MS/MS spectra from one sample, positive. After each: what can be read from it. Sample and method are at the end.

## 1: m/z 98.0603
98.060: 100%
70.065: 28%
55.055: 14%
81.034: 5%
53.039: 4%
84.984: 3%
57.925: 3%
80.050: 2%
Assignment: The ion is C5H8NO+. Possibly formed in the source. RT 804 s. Collision energy 30.
Peak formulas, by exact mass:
- 53.039 C4H5+ (loss of CH3NO)
- 55.055 C4H7+ (loss of HNCO)
- 70.065 C4H8N+ (loss of CO)
- 80.050 C5H6N+ (loss of H2O)
- 81.034 C5H5O+ (loss of NH3)
- 98.060 C5H8NO+ (precursor)

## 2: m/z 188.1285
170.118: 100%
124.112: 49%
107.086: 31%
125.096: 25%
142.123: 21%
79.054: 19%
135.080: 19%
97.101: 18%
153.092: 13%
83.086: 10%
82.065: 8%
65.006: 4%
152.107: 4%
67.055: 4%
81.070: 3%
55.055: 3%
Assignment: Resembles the [M+H]+ spectrum of Azelaic acid (O=C(O)CCCCCCCC(=O)O, m/z 189.1121); the precursor differs by +HN -O. So [M+H]+ of C9H17NO3. The scaffold is a hypothesis. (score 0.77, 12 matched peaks). RT 804 s. Collision energy 30.
Peak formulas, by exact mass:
- 55.055 C4H7+
- 67.055 C5H7+
- 79.054 C6H7+
- 81.070 C6H9+
- 82.065 C5H8N+
- 83.086 C6H11+
- 97.101 C7H13+ (loss of C2H5NO3)
- 107.086 C8H11+ (loss of CH7NO3)
- 124.112 C8H14N+ (loss of CH2O2 + H2O)
- 125.096 C8H13O+ (loss of CH5NO2)
- 135.080 C9H11O+ (loss of 2 H2O + NH3)
- 142.123 C8H16NO+ (loss of CH2O2)
- 152.107 C9H14NO+ (loss of 2 H2O)
- 153.092 C9H13O2+ (loss of H2O + NH3)
- 170.118 C9H16NO2+ (loss of H2O)

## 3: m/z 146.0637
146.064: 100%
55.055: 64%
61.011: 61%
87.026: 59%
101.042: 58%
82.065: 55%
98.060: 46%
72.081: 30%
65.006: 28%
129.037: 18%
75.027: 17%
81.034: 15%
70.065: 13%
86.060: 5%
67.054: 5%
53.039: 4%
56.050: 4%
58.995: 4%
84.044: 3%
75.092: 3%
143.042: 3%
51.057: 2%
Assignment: The ion is C6H12NOS+. Likely class: Sulfoxides. RT 805 s. Collision energy 30.
Peak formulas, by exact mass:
- 53.039 C4H5+ (loss of C2H7NOS)
- 55.055 C4H7+ (loss of C2H5NOS)
- 56.050 C3H6N+ (loss of C3H6OS)
- 58.995 C2H3S+ (loss of C4H9NO)
- 61.011 C2H5S+ (loss of C4H7NO)
- 65.006 CH5OS+ (loss of C5H7N)
- 67.054 C5H7+ (loss of CH5NOS)
- 70.065 C4H8N+ (loss of C2H4OS)
- 72.081 C4H10N+ (loss of C2H2OS)
- 75.027 C3H7S+ (loss of C3H5NO)
- 81.034 C5H5O+ (loss of CH7NS)
- 82.065 C5H8N+ (loss of CH4OS)
- 84.044 C4H6NO+ (loss of C2H6S)
- 86.060 C4H8NO+ (loss of C2H4S)
- 87.026 C4H7S+ (loss of C2H5NO)
- 98.060 C5H8NO+ (loss of CH4S)
- 101.042 C5H9S+ (loss of CH3NO)
- 129.037 C6H9OS+ (loss of NH3)
- 146.064 C6H12NOS+ (precursor)

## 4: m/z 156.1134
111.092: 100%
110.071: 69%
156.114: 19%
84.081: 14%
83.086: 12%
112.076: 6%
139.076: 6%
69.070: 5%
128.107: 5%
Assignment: The ion is C7H14N3O+. Likely class: Carboxylic acids and derivatives. RT 806 s. Collision energy 30.
Peak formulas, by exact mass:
- 69.070 C5H9+ (loss of C2H5N3O)
- 83.086 C6H11+ (loss of CH3N3O)
- 84.081 C5H10N+ (loss of C2H4N2O)
- 110.071 C5H8N3+ (loss of C2H6O)
- 111.092 C6H11N2+ (loss of CH3NO)
- 156.114 C7H14N3O+ (precursor)

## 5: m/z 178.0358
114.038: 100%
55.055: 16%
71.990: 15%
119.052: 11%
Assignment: [M+H]+ of C6H11NOS2: sulforaphane, C[S+]([O-])CCCCN=C=S, or an isomer much like it. RT 806 s. Collision energy 30.
Possible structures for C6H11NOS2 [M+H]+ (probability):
- sulforaphane, C[S+]([O-])CCCCN=C=S: 0.47
- none of these: 0.53
Peak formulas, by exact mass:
- 55.055 C4H7+
- 71.990 C2H2NS+
- 114.038 C5H8NS+ (loss of CH4OS)
- 119.052 C5H11OS+ (loss of CHNS)

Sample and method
Source: Arabidopsis thaliana
Acquired on: Thermo Q Exactive HF hybrid Orbitrap
Material: plant tissue
Method: HILIC amide, positive mode
Dataset: Arabidopsis Nit1 knockout metabolomics
Accession: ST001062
